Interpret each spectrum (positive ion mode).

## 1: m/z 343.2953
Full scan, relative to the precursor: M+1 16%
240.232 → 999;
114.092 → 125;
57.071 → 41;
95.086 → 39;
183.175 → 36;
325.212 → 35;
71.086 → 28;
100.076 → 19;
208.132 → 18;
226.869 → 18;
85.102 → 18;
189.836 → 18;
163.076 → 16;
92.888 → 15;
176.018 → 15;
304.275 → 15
Lauramidopropyl betaine, C19H39N2O3, [M]+, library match (level 2). SMILES CCCCCCCCCCCC(=O)NCCC[N+](C)(C)CC(=O)O Chain, branch and double-bond positions are not determined. (Carboxylic acids and derivatives). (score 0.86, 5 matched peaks). RT = 184 s Energy setting: 35.
Peaks:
240.232 = C15H30NO+ loss of C4H9NO2
95.086 = C7H11+
85.102 = C6H13+
71.086 = C5H11+
57.071 = C4H9+

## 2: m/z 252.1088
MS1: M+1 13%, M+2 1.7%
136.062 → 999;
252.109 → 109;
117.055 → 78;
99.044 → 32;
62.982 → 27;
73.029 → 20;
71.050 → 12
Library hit: Deoxyadenosine; C10H13N5O3; [M+H]+; Nc1ncnc2c1ncn2C1CC(O)C(CO)O1. (Nucleosides, nucleotides, and analogues / Purine nucleosides). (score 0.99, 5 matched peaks). RT = 226 s Energy setting: 35.
Peaks:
252.109 = C10H14N5O3+ (precursor)
136.062 = C5H6N5+ protonated adenine
117.055 = C5H9O3+ loss of C5H5N5
99.044 = C5H7O2+ loss of C5H7N5O
73.029 = C3H5O2+ loss of C7H9N5O
71.050 = C4H7O+ loss of C6H7N5O2

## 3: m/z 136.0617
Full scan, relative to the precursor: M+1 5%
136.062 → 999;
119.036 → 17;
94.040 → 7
Ion formula C5H6N5+; adduct and structure open. RT = 307 s Energy setting: 35.
Peaks:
136.062 = C5H6N5+ (precursor)
119.036 = C5H3N4+ loss of NH3
94.040 = C4H4N3+ loss of CH2N2

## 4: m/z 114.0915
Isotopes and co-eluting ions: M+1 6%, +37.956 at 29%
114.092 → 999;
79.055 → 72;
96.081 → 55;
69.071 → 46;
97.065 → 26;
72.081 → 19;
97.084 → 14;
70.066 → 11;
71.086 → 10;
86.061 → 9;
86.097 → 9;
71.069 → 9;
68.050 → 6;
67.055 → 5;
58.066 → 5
Ion formula C6H12NO+; adduct and structure open. RT = 191 s Energy setting: 35.
Peaks:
114.092 = C6H12NO+ (precursor)
97.065 = C6H9O+ loss of NH3
96.081 = C6H10N+ loss of H2O
86.097 = C5H12N+ loss of CO
86.061 = C4H8NO+ loss of C2H4
79.055 = C6H7+ loss of H2O + NH3
72.081 = C4H10N+ loss of C2H2O
71.086 = C5H11+ loss of HNCO
70.066 = C4H8N+ loss of C2H4O
69.071 = C5H9+ loss of CH3NO
68.050 = C4H6N+ loss of C2H6O
67.055 = C5H7+ loss of CH5NO
58.066 = C3H8N+ loss of C3H4O

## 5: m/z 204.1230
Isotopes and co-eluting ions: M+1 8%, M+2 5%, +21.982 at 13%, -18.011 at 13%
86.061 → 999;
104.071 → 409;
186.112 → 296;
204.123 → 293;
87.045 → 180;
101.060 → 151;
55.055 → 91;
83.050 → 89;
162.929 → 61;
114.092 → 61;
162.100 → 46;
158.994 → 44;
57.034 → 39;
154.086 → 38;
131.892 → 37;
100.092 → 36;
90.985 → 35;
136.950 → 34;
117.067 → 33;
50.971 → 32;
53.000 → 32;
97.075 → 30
Ion formula C9H18NO4+; adduct and structure open. Class: Carboxylic acids and derivatives. RT = 405 s Energy setting: 35.
Peaks:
204.123 = C9H18NO4+ (precursor)
186.112 = C9H16NO3+ loss of H2O
114.092 = C6H12NO+ loss of C3H6O3
104.071 = C4H10NO2+ loss of C5H8O2
101.060 = C5H9O2+ loss of C4H9NO2
87.045 = C4H7O2+ loss of C5H11NO2
86.061 = C4H8NO+ loss of C5H10O3
83.050 = C5H7O+ loss of C4H11NO3
55.055 = C4H7+ loss of C5H11NO4

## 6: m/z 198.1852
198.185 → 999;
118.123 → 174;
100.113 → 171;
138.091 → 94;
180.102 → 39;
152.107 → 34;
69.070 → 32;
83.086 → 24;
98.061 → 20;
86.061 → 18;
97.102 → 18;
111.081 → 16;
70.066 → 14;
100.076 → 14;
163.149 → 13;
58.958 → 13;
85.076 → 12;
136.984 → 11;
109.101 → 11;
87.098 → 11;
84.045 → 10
Ion formula C12H24NO+; adduct and structure open. RT = 308 s Energy setting: 35.
Peaks:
198.185 = C12H24NO+ (precursor)
163.149 = C12H19+ loss of H2O + NH3
118.123 = C6H16NO+ loss of C6H8
111.081 = C7H11O+ loss of C5H13N
109.101 = C8H13+ loss of C4H11NO
100.113 = C6H14N+ loss of C6H10O
100.076 = C5H10NO+ loss of C7H14
98.061 = C5H8NO+ loss of C7H16
97.102 = C7H13+ loss of C5H11NO
86.061 = C4H8NO+ loss of C8H16
84.045 = C4H6NO+ loss of C8H18
83.086 = C6H11+ loss of C6H13NO
70.066 = C4H8N+ loss of C8H16O
69.070 = C5H9+ loss of C7H15NO

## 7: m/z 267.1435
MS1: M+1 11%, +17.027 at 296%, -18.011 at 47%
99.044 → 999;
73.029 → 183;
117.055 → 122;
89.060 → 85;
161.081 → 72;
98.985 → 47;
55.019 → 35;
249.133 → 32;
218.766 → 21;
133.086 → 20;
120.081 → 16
Ion formula C11H23O7+; adduct and structure open. RT = 182 s Energy setting: 35.
Peaks:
161.081 = C7H13O4+ loss of C4H10O3
117.055 = C5H9O3+ loss of C6H14O4
99.044 = C5H7O2+ loss of C6H16O5
89.060 = C4H9O2+ loss of C7H14O5
73.029 = C3H5O2+ loss of C8H18O5

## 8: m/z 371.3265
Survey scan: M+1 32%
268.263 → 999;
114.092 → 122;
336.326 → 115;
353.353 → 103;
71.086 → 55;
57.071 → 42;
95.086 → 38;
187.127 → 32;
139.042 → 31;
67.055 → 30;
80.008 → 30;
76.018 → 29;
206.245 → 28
Ion formula C21H43N2O3+; adduct and structure open. RT = 367 s Energy setting: 35.
Peaks:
268.263 = C17H34NO+ loss of C4H9NO2
114.092 = C6H12NO+
71.086 = C5H11+
57.071 = C4H9+

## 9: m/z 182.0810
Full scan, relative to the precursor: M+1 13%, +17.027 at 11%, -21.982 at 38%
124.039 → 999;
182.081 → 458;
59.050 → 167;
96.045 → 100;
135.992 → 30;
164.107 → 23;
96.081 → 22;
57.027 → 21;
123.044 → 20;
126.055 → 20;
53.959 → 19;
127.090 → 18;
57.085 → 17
C9H12NO3+; most likely C9H11NO3 as [M+H]+. No structure assigned. Class: Pyridines and derivatives. RT = 322 s Energy setting: 35.
Peaks:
182.081 = C9H12NO3+ (precursor)
124.039 = C6H6NO2+ loss of C3H6O
96.045 = C5H6NO+ loss of C4H6O2
59.050 = C3H7O+ loss of C6H5NO2
Possible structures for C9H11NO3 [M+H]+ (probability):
2-methoxyethyl pyridine-2-carboxylate, COCCOC(=O)c1ccccn1: 0.19
3-hydroxypropyl pyridine-2-carboxylate, O=C(OCCCO)c1ccccn1: 0.06
something else: 0.75

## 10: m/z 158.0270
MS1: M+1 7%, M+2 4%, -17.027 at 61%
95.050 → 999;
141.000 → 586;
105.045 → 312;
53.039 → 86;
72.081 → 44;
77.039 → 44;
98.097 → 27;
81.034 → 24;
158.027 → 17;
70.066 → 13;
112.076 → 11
Ion formula C6H8NO2S+; adduct and structure open. Class: Benzene and substituted derivatives. RT = 398 s Energy setting: 35.
Peaks:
158.027 = C6H8NO2S+ (precursor)
141.000 = C6H5O2S+ loss of NH3
95.050 = C6H7O+ loss of HNOS
77.039 = C6H5+ loss of H3NO2S
53.039 = C4H5+ loss of C2H3NO2S

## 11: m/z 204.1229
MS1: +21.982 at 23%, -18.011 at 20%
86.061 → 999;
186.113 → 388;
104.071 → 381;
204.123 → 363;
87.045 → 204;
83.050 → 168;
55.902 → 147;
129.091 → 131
Ion formula C9H18NO4+; adduct and structure open. Class: Carboxylic acids and derivatives. RT = 357 s Energy setting: 35.
Peaks:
204.123 = C9H18NO4+ (precursor)
186.113 = C9H16NO3+ loss of H2O
129.091 = C7H13O2+ loss of C2H5NO2
104.071 = C4H10NO2+ loss of C5H8O2
87.045 = C4H7O2+ loss of C5H11NO2
86.061 = C4H8NO+ loss of C5H10O3
83.050 = C5H7O+ loss of C4H11NO3

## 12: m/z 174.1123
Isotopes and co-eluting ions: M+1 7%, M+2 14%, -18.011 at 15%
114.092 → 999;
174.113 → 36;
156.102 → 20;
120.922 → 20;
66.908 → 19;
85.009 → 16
C8H16NO3+; most likely C8H15NO3 as [M+H]+. No structure assigned. RT = 249 s Energy setting: 35.
Peaks:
174.113 = C8H16NO3+ (precursor)
114.092 = C6H12NO+ loss of C2H4O2
Possible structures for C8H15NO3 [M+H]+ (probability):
6-Acetamidohexanoic acid, CC(=O)NCCCCCC(=O)O: 0.41
something else: 0.59

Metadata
MS platform: Q Exactive
Time: 0 hours
Latitude and longitude as deposited: 48.15 N, 123.01 W
Treatment: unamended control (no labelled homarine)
Method: HILIC positive mode DDA
Material: marine particulate matter on filter
Setting: Puget Sound seawater, 8 m depth, summer
Project: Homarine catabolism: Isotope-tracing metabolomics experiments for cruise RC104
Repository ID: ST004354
